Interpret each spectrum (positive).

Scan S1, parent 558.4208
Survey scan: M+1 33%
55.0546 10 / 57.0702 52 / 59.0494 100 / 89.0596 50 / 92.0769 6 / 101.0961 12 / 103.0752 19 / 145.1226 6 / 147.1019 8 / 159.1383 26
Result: Likely formula C27H56O10 ([M+NH4]+, ion C27H60NO10+). RT = 691 s Energy setting: 40.
Peak formulas, by exact mass: 55.0546 C4H7+; 57.0702 C4H9+; 59.0494 C3H7O+; 89.0596 C4H9O2+; 101.0961 C6H13O+; 103.0752 C5H11O2+; 145.1226 C8H17O2+; 147.1019 C7H15O3+; 159.1383 C9H19O2+

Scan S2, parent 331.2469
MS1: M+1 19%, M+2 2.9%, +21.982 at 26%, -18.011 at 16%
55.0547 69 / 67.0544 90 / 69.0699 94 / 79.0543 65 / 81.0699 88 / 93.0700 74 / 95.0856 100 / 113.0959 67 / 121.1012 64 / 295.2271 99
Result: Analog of FA 18:1;O2; mass difference +15.9949, +O. Ion C18H35O5+, neutral C18H34O5. Likely change: an extra oxygen (hydroxylated or oxidized form). Treat the relationship as a lead only. RT = 699 s Energy setting: 40.
Peak formulas, by exact mass: 55.0547 C4H7+; 67.0544 C5H7+; 69.0699 C5H9+; 79.0543 C6H7+; 81.0699 C6H9+; 93.0700 C7H9+; 95.0856 C7H11+; 113.0959 C7H13O+; 121.1012 C9H13+; 295.2271 C18H31O3+ loss of 2 H2O

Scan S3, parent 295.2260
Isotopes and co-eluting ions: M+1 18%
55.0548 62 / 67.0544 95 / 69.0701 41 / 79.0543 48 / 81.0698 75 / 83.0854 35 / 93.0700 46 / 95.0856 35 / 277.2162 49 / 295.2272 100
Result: The ion is C18H31O3+. Co-elutes with S2, which gives this ion as a fragment: possibly formed in the source. RT = 700 s Energy setting: 40.
Peak formulas, by exact mass: 55.0548 C4H7+; 67.0544 C5H7+; 69.0701 C5H9+; 79.0543 C6H7+; 81.0698 C6H9+; 83.0854 C6H11+; 93.0700 C7H9+; 95.0856 C7H11+; 277.2162 C18H29O2+ loss of H2O; 295.2272 precursor

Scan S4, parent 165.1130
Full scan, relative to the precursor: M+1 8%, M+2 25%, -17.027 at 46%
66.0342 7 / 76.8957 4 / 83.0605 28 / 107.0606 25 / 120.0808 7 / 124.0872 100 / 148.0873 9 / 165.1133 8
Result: The ion is C8H13N4+. RT = 704 s Energy setting: 40.
Peak formulas, by exact mass: 66.0342 C4H4N+ loss of C4H9N3; 83.0605 C4H7N2+ loss of C4H6N2; 107.0606 C6H7N2+ loss of C2H6N2; 124.0872 C6H10N3+ loss of C2H3N; 148.0873 C8H10N3+ loss of NH3; 165.1133 precursor

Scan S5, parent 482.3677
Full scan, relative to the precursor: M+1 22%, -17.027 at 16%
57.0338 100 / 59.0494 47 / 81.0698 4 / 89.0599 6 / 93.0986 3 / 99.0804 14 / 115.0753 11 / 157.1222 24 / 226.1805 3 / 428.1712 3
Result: Likely formula C24H48O8 ([M+NH4]+, ion C24H52NO8+). RT = 715 s Energy setting: 40.
Ranked candidates for C24H48O8 [M+NH4]+: C=CCOCC(C)OCC(C)OCC(C)OCC(C)OCC(C)OCC(C)OCC(C)O (in silico), p=0.22; other, p=0.78
Peak formulas, by exact mass: 57.0338 C3H5O+; 59.0494 C3H7O+; 89.0599 C4H9O2+; 99.0804 C6H11O+; 115.0753 C6H11O2+; 157.1222 C9H17O2+

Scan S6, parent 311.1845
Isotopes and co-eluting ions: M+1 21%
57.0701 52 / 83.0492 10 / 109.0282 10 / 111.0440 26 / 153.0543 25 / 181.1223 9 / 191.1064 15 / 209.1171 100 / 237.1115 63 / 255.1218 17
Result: The ion is C17H27O5+. RT = 731 s Energy setting: 40.
Peak formulas, by exact mass: 57.0701 C4H9+; 83.0492 C5H7O+; 109.0282 C6H5O2+; 111.0440 C6H7O2+; 153.0543 C8H9O3+; 181.1223 C11H17O2+; 191.1064 C12H15O2+; 209.1171 C12H17O3+; 237.1115 C13H17O4+ loss of C4H10O; 255.1218 C13H19O5+ loss of C4H8

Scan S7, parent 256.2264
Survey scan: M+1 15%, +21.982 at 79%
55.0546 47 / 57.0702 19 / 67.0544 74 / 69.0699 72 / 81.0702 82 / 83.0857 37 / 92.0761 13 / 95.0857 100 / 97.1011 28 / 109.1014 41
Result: Likely formula C15H26O2 ([M+NH4]+, ion C15H30NO2+). RT = 750 s Energy setting: 40.
Peak formulas, by exact mass: 55.0546 C4H7+; 57.0702 C4H9+; 67.0544 C5H7+; 69.0699 C5H9+; 81.0702 C6H9+; 83.0857 C6H11+; 95.0857 C7H11+; 97.1011 C7H13+; 109.1014 C8H13+

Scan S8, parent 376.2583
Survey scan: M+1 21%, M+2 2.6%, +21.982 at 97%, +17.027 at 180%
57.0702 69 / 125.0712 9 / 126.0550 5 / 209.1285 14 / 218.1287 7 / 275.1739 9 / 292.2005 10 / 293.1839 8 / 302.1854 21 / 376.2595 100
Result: The ion is C21H34N3O3+. Class: Benzene and substituted derivatives. RT = 754 s Energy setting: 40.
Peak formulas, by exact mass: 57.0702 C4H9+; 125.0712 C6H9N2O+; 126.0550 C6H8NO2+; 209.1285 C11H17N2O2+; 218.1287 C12H16N3O+; 302.1854 C17H24N3O2+ loss of C4H10O; 376.2595 precursor

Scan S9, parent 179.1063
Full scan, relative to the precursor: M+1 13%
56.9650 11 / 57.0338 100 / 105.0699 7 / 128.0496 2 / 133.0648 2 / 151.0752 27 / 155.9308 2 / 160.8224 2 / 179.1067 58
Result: The ion is C11H15O2+. RT = 757 s Energy setting: 40.
Peak formulas, by exact mass: 57.0338 C3H5O+; 105.0699 C8H9+ loss of C3H6O2; 151.0752 C9H11O2+ loss of C2H4; 179.1067 precursor

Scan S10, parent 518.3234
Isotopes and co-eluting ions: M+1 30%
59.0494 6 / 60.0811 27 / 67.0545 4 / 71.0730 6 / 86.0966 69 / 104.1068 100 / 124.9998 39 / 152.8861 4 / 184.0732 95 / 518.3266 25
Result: LPC 18:3, C26H48NO7P, [M+H]+; lysophosphatidylcholine by its class-specific fragments. RT = 760 s Energy setting: 40.
Peak formulas, by exact mass: 59.0494 C3H7O+; 60.0811 C3H10N+; 67.0545 C5H7+; 86.0966 C5H12N+; 104.1068 C5H14NO+; 124.9998 C2H6O4P+; 184.0732 C5H15NO4P+; 518.3266 precursor

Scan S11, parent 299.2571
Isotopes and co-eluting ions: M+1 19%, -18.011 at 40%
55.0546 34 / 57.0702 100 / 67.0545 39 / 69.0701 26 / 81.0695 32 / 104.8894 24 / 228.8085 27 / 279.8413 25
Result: The ion is C18H35O3+. RT = 763 s Energy setting: 40.
Peak formulas, by exact mass: 55.0546 C4H7+; 57.0702 C4H9+; 67.0545 C5H7+; 69.0701 C5H9+; 81.0695 C6H9+

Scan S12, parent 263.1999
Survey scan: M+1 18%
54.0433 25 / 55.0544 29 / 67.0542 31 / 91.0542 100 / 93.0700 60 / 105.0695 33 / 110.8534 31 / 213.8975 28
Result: The ion is C17H27O2+. RT = 773 s Energy setting: 40.
Peak formulas, by exact mass: 55.0544 C4H7+; 67.0542 C5H7+; 91.0542 C7H7+; 93.0700 C7H9+; 105.0695 C8H9+

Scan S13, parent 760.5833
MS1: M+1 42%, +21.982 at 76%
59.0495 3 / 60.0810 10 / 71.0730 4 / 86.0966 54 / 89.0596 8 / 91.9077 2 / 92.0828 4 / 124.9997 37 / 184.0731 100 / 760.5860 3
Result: phosphatidylcholine; PC 34:1; C42H82NO8P; [M+H]+. Sum composition; the individual chains are not resolved. RT = 773 s Energy setting: 40.
Peak formulas, by exact mass: 60.0810 C3H10N+; 86.0966 C5H12N+; 124.9997 C2H6O4P+; 184.0731 C5H15NO4P+; 760.5860 precursor

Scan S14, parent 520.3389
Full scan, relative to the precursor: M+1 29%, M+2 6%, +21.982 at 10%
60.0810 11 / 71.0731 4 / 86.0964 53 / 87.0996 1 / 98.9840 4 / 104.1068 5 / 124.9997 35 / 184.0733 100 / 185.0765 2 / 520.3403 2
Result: Fragments are those of a lysophosphatidylcholine. Mass fits LPC 18:2, C26H50NO7P, as [M+H]+. RT = 779 s Energy setting: 40.
Peak formulas, by exact mass: 60.0810 C3H10N+; 86.0964 C5H12N+; 98.9840 H4O4P+; 104.1068 C5H14NO+; 124.9997 C2H6O4P+; 184.0733 C5H15NO4P+; 520.3403 precursor

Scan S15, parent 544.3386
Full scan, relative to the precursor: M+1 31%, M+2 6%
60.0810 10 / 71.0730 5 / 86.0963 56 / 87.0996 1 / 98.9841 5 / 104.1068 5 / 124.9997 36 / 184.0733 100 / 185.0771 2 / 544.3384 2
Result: Level 3: LPC 20:4 | C28H50NO7P | [M+H]+. RT = 780 s Energy setting: 40.
Peak formulas, by exact mass: 60.0810 C3H10N+; 86.0963 C5H12N+; 98.9841 H4O4P+; 104.1068 C5H14NO+; 124.9997 C2H6O4P+; 184.0733 C5H15NO4P+; 544.3384 precursor

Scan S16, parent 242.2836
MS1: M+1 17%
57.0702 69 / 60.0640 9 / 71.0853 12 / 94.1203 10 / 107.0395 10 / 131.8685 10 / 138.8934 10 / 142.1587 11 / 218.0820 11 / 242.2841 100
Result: The ion is C16H36N+. Class: Organonitrogen compounds. RT = 783 s Energy setting: 40.
Peak formulas, by exact mass: 57.0702 C4H9+; 71.0853 C5H11+; 142.1587 C9H20N+; 242.2841 precursor

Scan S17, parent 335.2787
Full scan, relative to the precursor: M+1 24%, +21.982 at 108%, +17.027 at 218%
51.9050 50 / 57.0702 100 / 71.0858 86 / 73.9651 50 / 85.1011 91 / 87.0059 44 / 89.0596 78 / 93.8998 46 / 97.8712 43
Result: Likely formula C18H38O5 ([M+H]+, ion C18H39O5+). Class: Organooxygen compounds. RT = 784 s Energy setting: 40.
Ranked candidates for C18H38O5 [M+H]+: 2-[2-[2-(2-decoxyethoxy)ethoxy]ethoxy]ethanol, CCCCCCCCCCOCCOCCOCCOCCO, p=0.43; other, p=0.57
Peak formulas, by exact mass: 57.0702 C4H9+; 71.0858 C5H11+; 85.1011 C6H13+

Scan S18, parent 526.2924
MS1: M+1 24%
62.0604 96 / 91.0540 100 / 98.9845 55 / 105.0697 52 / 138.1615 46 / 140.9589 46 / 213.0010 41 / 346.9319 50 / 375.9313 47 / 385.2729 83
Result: lysophosphatidylethanolamine; LPE 22:6; C27H44NO7P; [M+H]+. RT = 784 s Energy setting: 40.
Peak formulas, by exact mass: 62.0604 C2H8NO+; 91.0540 C7H7+; 98.9845 H4O4P+; 105.0697 C8H9+; 140.9589 CH2O6P+; 385.2729 C25H37O3+

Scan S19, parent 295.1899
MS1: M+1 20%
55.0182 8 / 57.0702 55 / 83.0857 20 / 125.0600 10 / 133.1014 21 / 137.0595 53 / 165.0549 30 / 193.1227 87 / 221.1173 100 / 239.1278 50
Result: Likely formula C17H26O4 ([M+H]+, ion C17H27O4+). RT = 789 s Energy setting: 40.
Peak formulas, by exact mass: 55.0182 C3H3O+; 57.0702 C4H9+; 83.0857 C6H11+; 125.0600 C7H9O2+; 133.1014 C10H13+; 137.0595 C8H9O2+; 165.0549 C9H9O3+; 193.1227 C12H17O2+; 221.1173 C13H17O3+ loss of C4H10O; 239.1278 C13H19O4+ loss of C4H8

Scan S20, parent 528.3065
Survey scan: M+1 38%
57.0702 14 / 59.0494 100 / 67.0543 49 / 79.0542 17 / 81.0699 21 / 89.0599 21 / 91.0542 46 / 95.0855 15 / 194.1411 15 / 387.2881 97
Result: [M+H]+ of LPE 22:5, C27H46NO7P (rule-based lipid annotation). RT = 789 s Energy setting: 40.
Peak formulas, by exact mass: 57.0702 C4H9+; 59.0494 C3H7O+; 67.0543 C5H7+; 79.0542 C6H7+; 81.0699 C6H9+; 91.0542 C7H7+; 95.0855 C7H11+; 387.2881 C25H39O3+

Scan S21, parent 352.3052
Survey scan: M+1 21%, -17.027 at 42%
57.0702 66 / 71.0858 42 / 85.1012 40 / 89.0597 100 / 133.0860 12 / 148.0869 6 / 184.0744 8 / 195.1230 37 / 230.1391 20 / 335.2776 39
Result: Likely formula C18H38O5 ([M+NH4]+, ion C18H42NO5+). RT = 791 s Energy setting: 40.
Ranked candidates for C18H38O5 [M+NH4]+: 2-[2-[2-(2-decoxyethoxy)ethoxy]ethoxy]ethanol, CCCCCCCCCCOCCOCCOCCOCCO, p=0.49; 2-[2-[2-[2-(8-methylnonoxy)ethoxy]ethoxy]ethoxy]ethanol, CC(C)CCCCCCCOCCOCCOCCOCCO, p=0.06; 2-[2-[2-[2-(4-methylnonoxy)ethoxy]ethoxy]ethoxy]ethanol, CCCCCC(C)CCCOCCOCCOCCOCCO, p=0.05; 2-[2-[2-[2-(3-methylnonoxy)ethoxy]ethoxy]ethoxy]ethanol, CCCCCCC(C)CCOCCOCCOCCOCCO, p=0.05; 2-[2-[2-[2-(5-methylnonoxy)ethoxy]ethoxy]ethoxy]ethanol, CCCCC(C)CCCCOCCOCCOCCOCCO, p=0.03; other, p=0.32
Peak formulas, by exact mass: 57.0702 C4H9+; 71.0858 C5H11+; 85.1012 C6H13+; 195.1230 C8H19O5+

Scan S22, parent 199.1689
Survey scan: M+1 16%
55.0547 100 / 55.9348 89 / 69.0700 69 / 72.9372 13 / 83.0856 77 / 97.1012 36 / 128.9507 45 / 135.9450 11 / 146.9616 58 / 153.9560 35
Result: The ion is C12H23O2+. RT = 793 s Energy setting: 40.
Ranked candidates for C12H22O2 [M+H]+: Citronellyl acetate, CC(=O)OCCC(C)CCC=C(C)C, p=0.21; 3Z-Decenyl acetate, CCCCCCC=CCCOC(C)=O, p=0.12; Citronellyloxyacetaldehyde, CC(C)=CCCC(C)CCOCC=O, p=0.03; other, p=0.64
Peak formulas, by exact mass: 55.0547 C4H7+; 69.0700 C5H9+; 83.0856 C6H11+; 97.1012 C7H13+

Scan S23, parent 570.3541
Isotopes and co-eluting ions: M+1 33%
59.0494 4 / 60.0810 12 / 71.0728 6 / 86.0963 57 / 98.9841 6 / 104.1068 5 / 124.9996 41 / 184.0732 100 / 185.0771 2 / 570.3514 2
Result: Level 3: LPC 22:5 | C30H52NO7P | [M+H]+. RT = 794 s Energy setting: 40.
Peak formulas, by exact mass: 59.0494 C3H7O+; 60.0810 C3H10N+; 86.0963 C5H12N+; 98.9841 H4O4P+; 104.1068 C5H14NO+; 124.9996 C2H6O4P+; 184.0732 C5H15NO4P+; 570.3514 precursor

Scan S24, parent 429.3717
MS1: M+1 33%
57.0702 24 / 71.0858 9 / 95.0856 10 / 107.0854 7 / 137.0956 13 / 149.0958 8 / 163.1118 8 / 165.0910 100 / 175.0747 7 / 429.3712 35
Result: The ion is C29H49O2+. Class: Prenol lipids. RT = 798 s Energy setting: 40.
Peak formulas, by exact mass: 57.0702 C4H9+; 71.0858 C5H11+; 95.0856 C7H11+; 107.0854 C8H11+; 137.0956 C9H13O+; 149.0958 C10H13O+; 163.1118 C11H15O+; 165.0910 C10H13O2+; 175.0747 C11H11O2+; 429.3712 precursor

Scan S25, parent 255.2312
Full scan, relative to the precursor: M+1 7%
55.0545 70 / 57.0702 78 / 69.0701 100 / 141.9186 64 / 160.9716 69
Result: The ion is C16H31O2+. RT = 798 s Energy setting: 40.
Ranked candidates for C16H30O2 [M+H]+: 11Z-Tetradecenyl acetate, CCC=CCCCCCCCCCCOC(C)=O, p=0.30; 12E-Tetradecenyl acetate, CC=CCCCCCCCCCCCOC(C)=O, p=0.03; other, p=0.67
Peak formulas, by exact mass: 55.0545 C4H7+; 57.0702 C4H9+; 69.0701 C5H9+

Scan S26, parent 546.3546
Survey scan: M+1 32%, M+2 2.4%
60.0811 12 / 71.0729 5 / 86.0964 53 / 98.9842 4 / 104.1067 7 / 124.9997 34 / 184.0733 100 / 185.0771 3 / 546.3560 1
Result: [M+H]+ of LPC 20:3, C28H52NO7P (rule-based lipid annotation). RT = 800 s Energy setting: 40.
Peak formulas, by exact mass: 60.0811 C3H10N+; 86.0964 C5H12N+; 98.9842 H4O4P+; 104.1067 C5H14NO+; 124.9997 C2H6O4P+; 184.0733 C5H15NO4P+; 546.3560 precursor

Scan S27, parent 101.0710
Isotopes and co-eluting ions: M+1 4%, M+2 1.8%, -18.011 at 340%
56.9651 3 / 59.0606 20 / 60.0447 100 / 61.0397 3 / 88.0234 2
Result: The ion is C4H9N2O+. RT = 802 s Energy setting: 40.
Peak formulas, by exact mass: 59.0606 C2H7N2+ loss of C2H2O; 60.0447 C2H6NO+ loss of C2H3N

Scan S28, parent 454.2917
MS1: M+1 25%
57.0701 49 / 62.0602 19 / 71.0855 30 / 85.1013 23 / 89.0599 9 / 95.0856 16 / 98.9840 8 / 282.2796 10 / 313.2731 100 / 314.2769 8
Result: Lipid: LPE 16:0 (C21H44NO7P, [M+H]+). RT = 808 s Energy setting: 40.
Peak formulas, by exact mass: 57.0701 C4H9+; 62.0602 C2H8NO+; 71.0855 C5H11+; 85.1013 C6H13+; 89.0599 C4H9O2+; 95.0856 C7H11+; 98.9840 H4O4P+; 282.2796 C18H36NO+; 313.2731 C19H37O3+

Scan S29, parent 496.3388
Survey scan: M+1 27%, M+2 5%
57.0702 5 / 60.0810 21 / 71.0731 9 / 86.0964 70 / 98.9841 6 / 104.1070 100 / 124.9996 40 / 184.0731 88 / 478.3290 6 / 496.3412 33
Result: [M+H]+ of LPC 16:0, C24H50NO7P (rule-based lipid annotation). The spectrum gives chain length, not branching or attachment site. RT = 813 s Energy setting: 40.
Peak formulas, by exact mass: 57.0702 C4H9+; 60.0810 C3H10N+; 86.0964 C5H12N+; 98.9841 H4O4P+; 104.1070 C5H14NO+; 124.9996 C2H6O4P+; 184.0731 C5H15NO4P+; 478.3290 C24H49NO6P+ loss of H2O; 496.3412 precursor

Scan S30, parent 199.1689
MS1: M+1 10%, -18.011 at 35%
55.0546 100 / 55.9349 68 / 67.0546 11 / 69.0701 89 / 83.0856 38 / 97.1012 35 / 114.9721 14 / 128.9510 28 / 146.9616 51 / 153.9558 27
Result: The ion is C12H23O2+. RT = 814 s Energy setting: 40.
Ranked candidates for C12H22O2 [M+H]+: Citronellyl acetate, CC(=O)OCCC(C)CCC=C(C)C, p=0.21; 3Z-Decenyl acetate, CCCCCCC=CCCOC(C)=O, p=0.12; Citronellyloxyacetaldehyde, CC(C)=CCCC(C)CCOCC=O, p=0.03; other, p=0.64
Peak formulas, by exact mass: 55.0546 C4H7+; 67.0546 C5H7+; 69.0701 C5H9+; 83.0856 C6H11+; 97.1012 C7H13+

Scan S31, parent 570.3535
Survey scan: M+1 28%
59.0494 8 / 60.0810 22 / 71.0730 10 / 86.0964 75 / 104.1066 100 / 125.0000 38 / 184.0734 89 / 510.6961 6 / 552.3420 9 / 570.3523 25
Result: Level 3: LPC 22:5 | C30H52NO7P | [M+H]+. The chain is known only by its carbons and double bonds. RT = 816 s Energy setting: 40.
Peak formulas, by exact mass: 59.0494 C3H7O+; 60.0810 C3H10N+; 86.0964 C5H12N+; 104.1066 C5H14NO+; 125.0000 C2H6O4P+; 184.0734 C5H15NO4P+; 570.3523 precursor

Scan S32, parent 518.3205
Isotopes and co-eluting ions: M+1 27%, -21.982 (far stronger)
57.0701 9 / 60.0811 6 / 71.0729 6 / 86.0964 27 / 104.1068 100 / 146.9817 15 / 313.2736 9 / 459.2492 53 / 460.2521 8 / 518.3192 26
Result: LPC 16:0, C24H50NO7P, [M+Na]+ (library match). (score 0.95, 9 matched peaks). RT = 816 s Energy setting: 40.
Peak formulas, by exact mass: 57.0701 C4H9+; 60.0811 C3H10N+; 86.0964 C5H12N+; 104.1068 C5H14NO+; 146.9817 C2H5NaO4P+; 313.2736 C19H37O3+; 459.2492 C21H41NaO7P+ loss of C3H9N; 518.3192 precursor

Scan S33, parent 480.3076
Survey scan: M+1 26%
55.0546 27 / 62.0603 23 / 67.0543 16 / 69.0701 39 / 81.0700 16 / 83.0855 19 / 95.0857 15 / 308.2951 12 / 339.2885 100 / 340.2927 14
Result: Fragments are those of a lysophosphatidylethanolamine. Mass fits LPE 18:1, C23H46NO7P, as [M+H]+. RT = 817 s Energy setting: 40.
Peak formulas, by exact mass: 55.0546 C4H7+; 62.0603 C2H8NO+; 67.0543 C5H7+; 69.0701 C5H9+; 81.0700 C6H9+; 83.0855 C6H11+; 95.0857 C7H11+; 308.2951 C20H38NO+; 339.2885 C21H39O3+

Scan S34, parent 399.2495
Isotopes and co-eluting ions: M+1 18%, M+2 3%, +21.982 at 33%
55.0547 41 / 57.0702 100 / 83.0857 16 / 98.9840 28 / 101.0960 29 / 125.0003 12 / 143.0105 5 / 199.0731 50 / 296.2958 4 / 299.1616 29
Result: Best structure, with high confidence: Tri(butoxyethyl)phosphate, CCCCOCCOP(=O)(OCCOCCCC)OCCOCCCC (C18H39O7P, [M+H]+). RT = 818 s Energy setting: 40.
Ranked candidates for C18H39O7P [M+H]+: Tri(butoxyethyl)phosphate, CCCCOCCOP(=O)(OCCOCCCC)OCCOCCCC, p=0.96; other, p=0.04
Peak formulas, by exact mass: 55.0547 C4H7+; 57.0702 C4H9+; 83.0857 C6H11+; 98.9840 H4O4P+; 101.0960 C6H13O+; 125.0003 C2H6O4P+; 143.0105 C2H8O5P+; 199.0731 C6H16O5P+; 299.1616 C12H28O6P+

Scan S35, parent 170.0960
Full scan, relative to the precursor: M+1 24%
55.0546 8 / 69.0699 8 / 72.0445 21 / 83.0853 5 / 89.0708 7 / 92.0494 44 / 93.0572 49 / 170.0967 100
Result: The ion is C12H12N+. RT = 822 s Energy setting: 40.
Peak formulas, by exact mass: 55.0546 C4H7+; 92.0494 C6H6N+ loss of C6H6; 93.0572 C6H7N+•; 170.0967 precursor

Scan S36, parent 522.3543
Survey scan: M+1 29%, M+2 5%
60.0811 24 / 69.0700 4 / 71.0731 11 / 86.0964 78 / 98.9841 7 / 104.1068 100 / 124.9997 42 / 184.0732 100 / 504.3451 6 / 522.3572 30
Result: Lipid: LPC 18:1 (C26H52NO7P, [M+H]+). RT = 826 s Energy setting: 40.
Peak formulas, by exact mass: 60.0811 C3H10N+; 86.0964 C5H12N+; 98.9841 H4O4P+; 104.1068 C5H14NO+; 124.9997 C2H6O4P+; 184.0732 C5H15NO4P+; 504.3451 C26H51NO6P+ loss of H2O; 522.3572 precursor

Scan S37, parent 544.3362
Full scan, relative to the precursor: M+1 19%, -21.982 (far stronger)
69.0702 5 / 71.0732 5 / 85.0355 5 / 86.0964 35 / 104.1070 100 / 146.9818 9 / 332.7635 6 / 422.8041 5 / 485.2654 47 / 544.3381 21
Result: Likely formula C26H52NO7P ([M+Na]+, ion C26H52NNaO7P+). RT = 828 s Energy setting: 40.
Peak formulas, by exact mass: 69.0702 C5H9+; 86.0964 C5H12N+; 104.1070 C5H14NO+; 146.9818 C2H5NaO4P+; 544.3381 precursor

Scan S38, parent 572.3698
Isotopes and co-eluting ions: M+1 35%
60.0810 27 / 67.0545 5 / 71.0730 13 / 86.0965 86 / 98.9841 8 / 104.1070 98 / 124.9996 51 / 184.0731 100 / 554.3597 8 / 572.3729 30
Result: LPC 22:4, C30H54NO7P, [M+H]+; lysophosphatidylcholine by its class-specific fragments. RT = 829 s Energy setting: 40.
Peak formulas, by exact mass: 60.0810 C3H10N+; 67.0545 C5H7+; 86.0965 C5H12N+; 98.9841 H4O4P+; 104.1070 C5H14NO+; 124.9996 C2H6O4P+; 184.0731 C5H15NO4P+; 554.3597 C30H53NO6P+ loss of H2O; 572.3729 precursor

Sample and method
Organism or sample type: Canis lupus familiaris
Instrument: Thermo Q Exactive Orbitrap
This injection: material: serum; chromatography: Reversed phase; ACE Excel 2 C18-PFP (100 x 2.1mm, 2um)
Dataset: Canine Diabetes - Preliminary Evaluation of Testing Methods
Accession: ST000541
